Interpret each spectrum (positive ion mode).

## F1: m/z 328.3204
90.0913;100% "C4H12NO+"
256.2632;56%
328.3216;37% "C20H42NO2+ (precursor)"
72.0808;25% "C4H10N+"
57.0701;14% "C4H9+"
95.0854;11% "C7H11+"
71.0855;11% "C5H11+"
81.0699;7% "C6H9+"
85.1011;7% "C6H13+"
109.1011;7% "C8H13+"
83.0854;6% "C6H11+"
263.8900;5%
55.0545;5% "C4H7+"
97.1011;5% "C7H13+"
62.0602;5% "C2H8NO+"
239.2369;5% "C16H31O+ loss of C4H11NO"
69.0699;4% "C5H9+"
286.9063;4%
257.2664;4%
311.2938;4% "C20H39O2+ loss of NH3"
Annotation?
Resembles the [M+H]+ spectrum of Palmitoylethanolamide (CCCCCCCCCCCCCCCC(=O)NCCO, m/z 300.2897); the precursor differs by +C2H4. So [M+H]+ of C20H41NO2. The scaffold is a hypothesis. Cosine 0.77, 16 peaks. Eluted at 8.2 min.

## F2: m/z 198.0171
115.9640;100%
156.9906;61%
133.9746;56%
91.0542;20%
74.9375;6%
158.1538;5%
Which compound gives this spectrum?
No annotation. Eluted at 8.0 min.

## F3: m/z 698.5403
103.0389;100% "C4H7O3+"
89.0596;68% "C4H9O2+"
71.0855;40% "C5H11+"
57.0701;34% "C4H9+"
85.1011;29% "C6H13+"
133.0858;25% "C6H13O3+"
87.0440;22% "C4H7O2+"
59.0494;20% "C3H7O+"
117.0908;13% "C6H13O2+"
147.0651;13% "C6H11O4+"
103.0753;12% "C5H11O2+"
97.1012;10% "C7H13+"
177.1121;10% "C8H17O4+"
73.0648;10% "C4H9O+"
83.0854;8% "C6H11+"
119.0855;7% "C9H11+"
191.0911;7% "C8H15O5+"
131.0702;7% "C6H11O3+"
235.1173;6% "C10H19O6+"
698.5388;6% "C36H76NO11+ (precursor)"
69.0699;6% "C5H9+"
341.3407;6% "C22H45O2+"
130.0862;6%
111.1169;6% "C8H15+"
311.2936;6% "C20H39O2+"
101.0598;6% "C5H9O2+"
147.1014;5% "C7H15O3+"
99.1167;5% "C7H15+"
385.3662;4% "C24H49O3+"
Annotation?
Likely formula C36H72O11 ([M+NH4]+, ion C36H76NO11+). Eluted at 9.2 min.
Ranked candidates for C36H72O11 [M+NH4]+: CCCCCCCCCCCCCCCCCCOCCOCCOCCOCCOCCOCCOCCOCCOCC(=O)O 0.49 | something else 0.51

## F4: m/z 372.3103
106.0498;100% "C3H8NO3+"
97.0648;49%
60.0446;26% "C2H6NO+"
69.0699;14%
115.0753;13%
57.0701;12% "C4H9+"
88.0392;12% "C3H6NO2+"
71.0855;11% "C5H11+"
95.0855;10% "C7H11+"
134.1175;9%
81.0698;8% "C6H9+"
85.1011;7% "C6H13+"
116.1069;6%
109.1011;6% "C8H13+"
354.3363;5%
97.1011;5%
67.0543;5% "C5H7+"
83.0854;5%
98.0680;5%
98.0964;4%
What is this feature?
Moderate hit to Ser-C18:0, C(CCCCCCCCCC)CCCCCCC(=O)NC(CO)C(=O)O; C21H41NO4 as [M+H]+. The formula is firmer than the structure. Chain isomers are possible. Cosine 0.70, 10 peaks. Eluted at 7.8 min.

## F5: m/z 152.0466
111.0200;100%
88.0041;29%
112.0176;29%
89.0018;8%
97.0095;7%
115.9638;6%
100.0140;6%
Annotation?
Unassigned. Eluted at 7.6 min.

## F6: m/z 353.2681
353.2693;100% "C21H37O4+ (precursor)"
95.0854;94% "C7H11+"
183.1379;91% "C11H19O2+"
81.0698;87% "C6H9+"
71.0855;68% "C5H11+"
109.1010;60% "C8H13+"
89.0596;53%
251.2365;52% "C17H31O+"
67.0543;51% "C5H7+"
57.0701;50% "C4H9+"
169.1584;41% "C11H21O+"
279.2317;38% "C18H31O2+ loss of C3H6O2"
69.0699;37% "C5H9+"
121.1011;35% "C9H13+"
195.1225;33%
99.0804;32% "C6H11O+"
135.1166;32% "C10H15+"
107.0855;28% "C8H11+"
93.0698;27% "C7H9+"
123.1167;27% "C9H15+"
97.1011;26% "C7H13+"
83.0854;25% "C6H11+"
141.1270;23% "C9H17O+"
57.0337;22% "C3H5O+"
133.0859;22%
169.1221;20% "C10H17O2+"
261.2217;19% "C18H29O+ loss of C3H8O3"
147.1167;16% "C11H15+"
153.1275;16% "C10H17O+"
55.0545;15% "C4H7+"
127.1119;14% "C8H15O+"
137.1323;14% "C10H17+"
335.2839;13%
125.0960;13% "C8H13O+"
139.1118;13% "C9H15O+"
85.1009;13% "C6H13+"
Which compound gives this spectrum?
The ion is C21H37O4+. Eluted at 6.6 min.

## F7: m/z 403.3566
89.0596;100%
151.0964;39%
57.0701;27% "C4H9+"
71.0855;26% "C5H11+"
133.0859;21%
85.1011;17% "C6H13+"
367.3355;17% "C27H43+ loss of 2 H2O"
385.3473;16% "C27H45O+ loss of H2O"
130.0863;10%
159.1165;8% "C12H15+"
97.1012;6% "C7H13+"
81.0701;5% "C6H9+"
283.2634;5% "C18H35O2+"
95.0856;5% "C7H11+"
107.0703;5%
83.0856;4% "C6H11+"
363.3004;4%
Which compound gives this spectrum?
Likely formula C27H46O2 ([M+H]+, ion C27H47O2+). Eluted at 9.5 min.
Ranked candidates for C27H46O2 [M+H]+: 4beta-hydroxy-cholesterol (LMST01010014), CC(C)CCCC(C)C1CCC2C3CC=C4C(O)C(O)CCC4(C)C3CCC12C 0.09 | 7alpha-Hydroxycholesterol, CC(C)CCCC(C)C1CCC2C3C(O)C=C4CC(O)CCC4(C)C3CCC12C 0.05 | CC(C)CCCC(C)C1CCC2C3CC4OC45CC(O)CCC5(C)C3CCC12C 0.04 | something else 0.82

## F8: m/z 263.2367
263.2367;100% "C18H31O+ (precursor)"
245.2262;53% "C18H29+ loss of H2O"
95.0854;43% "C7H11+"
81.0698;39% "C6H9+"
109.1011;31% "C8H13+"
67.0543;20% "C5H7+"
123.1167;17% "C9H15+"
133.1011;15% "C10H13+"
105.0335;15%
121.1011;14% "C9H13+"
161.1323;12% "C12H17+"
147.1167;12% "C11H15+"
135.1167;11% "C10H15+"
149.1324;11% "C11H17+"
175.1480;10% "C13H19+ loss of C5H12O"
165.1637;10% "C12H21+ loss of C6H10O"
93.0698;10% "C7H9+"
163.1480;9% "C12H19+"
119.0855;9% "C9H11+"
107.0854;9% "C8H11+"
83.0854;8% "C6H11+"
57.0701;8% "C4H9+"
137.1325;7% "C10H17+"
189.1636;7% "C14H21+ loss of C4H10O"
69.0699;7% "C5H9+"
97.1011;7% "C7H13+"
105.0699;6% "C8H9+"
179.1793;6% "C13H23+ loss of C5H8O"
99.0804;6% "C6H11O+"
71.0855;5% "C5H11+"
246.2294;5%
151.1480;5% "C11H19+"
79.0542;4% "C6H7+"
91.0540;4% "C7H7+"
55.0545;3% "C4H7+"
85.0648;3% "C5H9O+"
Best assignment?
The ion is C18H31O+. Eluted at 6.7 min.

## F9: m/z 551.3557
551.3561;100% "C29H52NaO8+ (precursor)"
89.0596;13%
133.0859;7%
71.0856;3% "C5H11+"
57.0701;3% "C4H9+"
177.1120;3%
85.1011;2% "C6H13+"
465.2444;2% "C23H38NaO8+ loss of C6H14"
87.0440;2% "C4H7O2+"
533.3450;1% "C29H50NaO7+ loss of H2O"
95.0855;1% "C7H11+"
221.1378;1%
73.0284;1% "C3H5O2+"
97.1012;1% "C7H13+"
125.0959;1% "C8H13O+"
73.0648;1% "C4H9O+"
81.0699;1% "C6H9+"
199.0944;1% "C8H16NaO4+"
171.0625;1% "C6H12NaO4+"
83.0855;1% "C6H11+"
117.0909;1% "C6H13O2+"
109.1012;1% "C8H13+"
93.0698;1% "C7H9+"
425.2139;1% "C20H34NaO8+"
90.0631;1%
111.0413;1% "C4H8NaO2+"
80.0544;1%
127.0365;1% "C4H8NaO3+"
67.0544;1% "C5H7+"
227.1269;1% "C12H19O4+"
287.1470;1% "C12H24NaO6+"
102.0673;1%
155.0681;1% "C6H12NaO3+"
121.1013;1% "C9H13+"
69.0698;1% "C5H9+"
215.0897;1% "C8H16NaO5+"
Annotation?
Likely formula C29H52O8 ([M+Na]+, ion C29H52NaO8+). Eluted at 7.1 min.
Ranked candidates for C29H52O8 [M+Na]+: CCCCCCC(C)(C)c1ccc(OCCOCCOCCOCCOCCOCCOCCO)cc1 0.36 | CCCCCCCCCc1ccc(OCCOCCOCCOCCOCCOCCOCCO)cc1 0.05 | something else 0.59

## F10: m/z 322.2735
263.2367;100% "C18H31O+ loss of C2H5NO"
97.1011;77% "C7H13+"
245.2262;75% "C18H29+ loss of C2H7NO2"
83.0854;64% "C6H11+"
69.0699;58% "C5H9+"
111.1167;44% "C8H15+"
95.0854;43% "C7H11+"
81.0698;40% "C6H9+"
281.2472;31% "C18H33O2+ loss of C2H3N"
109.1011;30% "C8H13+"
57.0701;26% "C4H9+"
147.1167;22% "C11H15+"
322.2736;22% "C20H36NO2+ (precursor)"
133.1011;22% "C10H13+"
55.0545;20% "C4H7+"
71.0855;20% "C5H11+"
161.1323;19% "C12H17+"
121.1011;19% "C9H13+"
123.1167;18% "C9H15+"
149.1324;18% "C11H17+"
221.2260;18% "C16H29+"
125.1324;18% "C9H17+"
135.1167;18% "C10H15+"
175.1480;18% "C13H19+"
119.0855;16% "C9H11+"
165.1272;15% "C11H17O+"
179.1429;15% "C12H19O+"
107.0854;14% "C8H11+"
163.1479;13% "C12H19+"
151.1116;13% "C10H15O+"
189.1635;13% "C14H21+"
67.0543;13% "C5H7+"
93.0698;12% "C7H9+"
193.1588;12% "C13H21O+"
264.2401;12%
137.0960;10% "C9H13O+"
Annotation?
The ion is C20H36NO2+. Eluted at 6.7 min.

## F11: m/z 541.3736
227.1276;100% "C12H19O4+"
89.0596;87%
133.0858;62%
71.0855;58% "C5H11+"
57.0701;52% "C4H9+"
523.3615;50% "C30H51O7+ loss of H2O"
125.0960;40% "C8H13O+"
85.1011;39% "C6H13+"
189.1120;39% "C9H17O4+"
245.1379;38% "C12H21O5+"
97.1011;35% "C7H13+"
279.2318;29% "C18H31O2+"
81.0698;27% "C6H9+"
95.0855;26% "C7H11+"
109.1011;25% "C8H13+"
59.0494;24% "C3H7O+"
177.1120;23%
83.0854;23% "C6H11+"
107.0854;21% "C8H11+"
69.0699;20% "C5H9+"
183.1379;19% "C11H19O2+"
327.2013;18% "C14H31O8+"
67.0543;18% "C5H7+"
135.1167;16% "C10H15+"
353.2686;16% "C21H37O4+"
153.1273;15% "C10H17O+"
227.2000;15% "C14H27O2+"
121.1010;15% "C9H13+"
93.0698;14% "C7H9+"
55.0545;13% "C4H7+"
523.4238;11%
103.0390;11% "C4H7O3+"
87.0440;11% "C4H7O2+"
123.1167;10% "C9H15+"
524.4352;10%
524.3544;9%
What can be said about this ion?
Likely formula C30H52O8 ([M+H]+, ion C30H53O8+). Another ion of the same compound would help confirm this. Eluted at 7.5 min.

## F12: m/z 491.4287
89.0596;100%
133.0859;50%
57.0702;27% "C4H9+"
71.0855;26% "C5H11+"
85.1012;22% "C6H13+"
239.1488;14% "C10H23O6+"
130.0862;11%
235.1305;10%
177.1121;8%
447.4036;6% "C26H55O5+ loss of C2H4O"
195.1225;6% "C8H19O5+"
97.1012;6% "C7H13+"
83.0855;4% "C6H11+"
73.0648;4% "C4H9O+"
151.0965;4% "C6H15O4+"
Which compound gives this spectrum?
Likely formula C28H58O6 ([M+H]+, ion C28H59O6+). Eluted at 9.4 min.
Ranked candidates for C28H58O6 [M+H]+: 2-[2-[2-[2-(2-octadecoxyethoxy)ethoxy]ethoxy]ethoxy]ethanol, CCCCCCCCCCCCCCCCCCOCCOCCOCCOCCOCCO 0.30 | CCCCCCC(C)CCCCCCCCCCOCCOCCOCCOCCOCCO (in silico) 0.03 | something else 0.67

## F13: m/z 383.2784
217.1433;100% "C11H21O4+"
135.1167;57% "C10H15+"
153.1272;50% "C10H17O+"
81.0699;26% "C6H9+"
69.0699;26% "C5H9+"
203.1277;25% "C10H19O4+"
121.1012;24% "C9H13+"
67.0543;22% "C5H7+"
95.0855;22% "C7H11+"
93.0699;22% "C7H9+"
109.1012;21% "C8H13+"
139.1116;21% "C9H15O+"
97.0648;19% "C6H9O+"
107.0855;18% "C8H11+"
83.0854;16% "C6H11+"
97.1011;14% "C7H13+"
383.2826;14% "C22H39O5+ (precursor)"
57.0701;12% "C4H9+"
149.1324;12% "C11H17+"
125.0960;12% "C8H13O+"
322.3099;11%
181.1222;10% "C11H17O2+"
189.1124;10% "C9H17O4+"
167.1431;9% "C11H19O+"
111.0804;9% "C7H11O+"
199.1324;8% "C11H19O3+"
55.0545;8% "C4H7+"
163.1117;8% "C11H15O+"
111.1168;8% "C8H15+"
347.2574;8% "C22H35O3+ loss of 2 H2O"
365.2691;7% "C22H37O4+ loss of H2O"
79.0542;7% "C6H7+"
271.1535;7% "C14H23O5+"
231.1585;7% "C12H23O4+"
163.1479;7% "C12H19+"
245.1747;7% "C13H25O4+"
What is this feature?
Likely formula C22H38O5 ([M+H]+, ion C22H39O5+). Eluted at 6.7 min.
Ranked candidates for C22H38O5 [M+H]+: C=CCCCCCCCCC(=O)OC(=O)CCCCCCCCCC(=O)O (in silico) 0.09 | 10-(3-formyloxy-3-oxopropyl)octadec-8-enoic acid, CCCCCCCCC(C=CCCCCCCC(=O)O)CCC(=O)OC=O 0.03 | something else 0.88

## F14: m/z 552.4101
173.0809;100% "C8H13O4+"
89.0597;88% "C4H9O2+"
133.0859;45% "C6H13O3+"
349.1853;37%
71.0856;36% "C5H11+"
155.0702;35% "C8H11O3+"
57.0702;34% "C4H9+"
85.1012;22% "C6H13+"
407.3367;21% "C22H47O6+"
217.1069;13% "C10H17O5+"
177.1120;12% "C8H17O4+"
261.1331;12% "C12H21O6+"
87.0442;8% "C4H7O2+"
111.0440;8% "C6H7O2+"
97.1013;7% "C7H13+"
95.0854;7% "C7H11+"
239.1491;7% "C10H23O6+"
130.0860;7%
83.0855;6% "C6H11+"
157.0862;6% "C8H13O3+"
73.0649;6% "C4H9O+"
81.0698;6% "C6H9+"
69.0699;6% "C5H9+"
117.0908;5% "C6H13O2+"
473.3229;5%
59.0495;5% "C3H7O+"
125.0961;5% "C8H13O+"
109.1010;5% "C8H13+"
111.1168;4% "C8H15+"
305.1603;4%
350.1878;4%
What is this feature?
Likely formula C28H54O9 ([M+NH4]+, ion C28H58NO9+). Class: Fatty Acyls. Eluted at 7.7 min.
Ranked candidates for C28H54O9 [M+NH4]+: CCCCCCCCCCCCOCCOCCOCCOCCOCCOC(=O)CCCCC(=O)O 0.49 | something else 0.51

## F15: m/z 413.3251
413.3271;100% "C24H45O5+ (precursor)"
95.0855;22% "C7H11+"
81.0699;18% "C6H9+"
109.1012;13% "C8H13+"
57.0702;13% "C4H9+"
83.0855;13% "C6H11+"
71.0855;10% "C5H11+"
69.0700;10% "C5H9+"
97.1011;8% "C7H13+"
67.0544;8% "C5H7+"
123.1168;7% "C9H15+"
55.0545;7% "C4H7+"
87.0441;6% "C4H7O2+"
85.1012;6% "C6H13+"
107.0854;5% "C8H11+"
111.0804;5% "C7H11O+"
135.1166;5% "C10H15+"
101.0597;5% "C5H9O2+"
121.1013;5% "C9H13+"
129.0547;4% "C6H9O3+"
111.0440;4% "C6H7O2+"
85.0646;4% "C5H9O+"
147.1167;4% "C11H15+"
115.0389;4% "C5H7O3+"
148.0600;4%
130.0498;4%
93.0700;4% "C7H9+"
111.1167;4% "C8H15+"
137.1327;3% "C10H17+"
359.2939;3% "C24H39O2+ loss of 3 H2O"
97.0648;3% "C6H9O+"
165.1273;3% "C11H17O+"
285.2431;3% "C17H33O3+"
147.0653;3% "C6H11O4+"
83.0491;3% "C5H7O+"
119.0856;3% "C9H11+"
Best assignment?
Best ion formula, uncertain: C24H45O5+. Another ion of the same compound would help confirm this. Eluted at 7.9 min.

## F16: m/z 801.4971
801.4970;100% "C40H74NaO14+ (precursor)"
227.1275;17% "C12H19O4+"
125.0961;11% "C8H13O+"
189.1121;9% "C9H17O4+"
97.1012;6% "C7H13+"
109.1012;5% "C8H13+"
107.0855;5% "C8H11+"
95.0854;5% "C7H11+"
81.0699;4% "C6H9+"
67.0543;4% "C5H7+"
83.0855;4% "C6H11+"
93.0698;4% "C7H9+"
245.1371;3%
133.1012;3% "C10H13+"
133.0859;3% "C6H13O3+"
121.1010;3% "C9H13+"
59.0494;3% "C3H7O+"
153.0910;3% "C9H13O2+"
163.1113;3% "C11H15O+"
111.0808;3% "C7H11O+"
213.1117;3% "C11H17O4+"
119.0856;3% "C9H11+"
149.0963;3% "C10H13O+"
135.1169;3% "C10H15+"
123.0806;3% "C8H11O+"
69.0699;2% "C5H9+"
97.0647;2% "C6H9O+"
135.0805;2% "C9H11O+"
83.0494;2% "C5H7O+"
71.0856;2% "C5H11+"
99.0441;2% "C5H7O2+"
137.0964;2% "C9H13O+"
131.0856;2% "C10H11+"
167.1069;2% "C10H15O2+"
95.0493;2% "C6H7O+"
145.1012;2% "C11H13+"
Annotation?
Likely formula C40H74O14 ([M+Na]+, ion C40H74NaO14+). Another ion of the same compound would help confirm this. Eluted at 6.6 min.

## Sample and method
Source given for the study: built environment
MS platform: Q Exactive
Setting: office building
Extract: 50% ethanol
Method: C18 positive ESI Q Exactive Plus
Material: metal surface swab
Surface location: building_door_handle
Project: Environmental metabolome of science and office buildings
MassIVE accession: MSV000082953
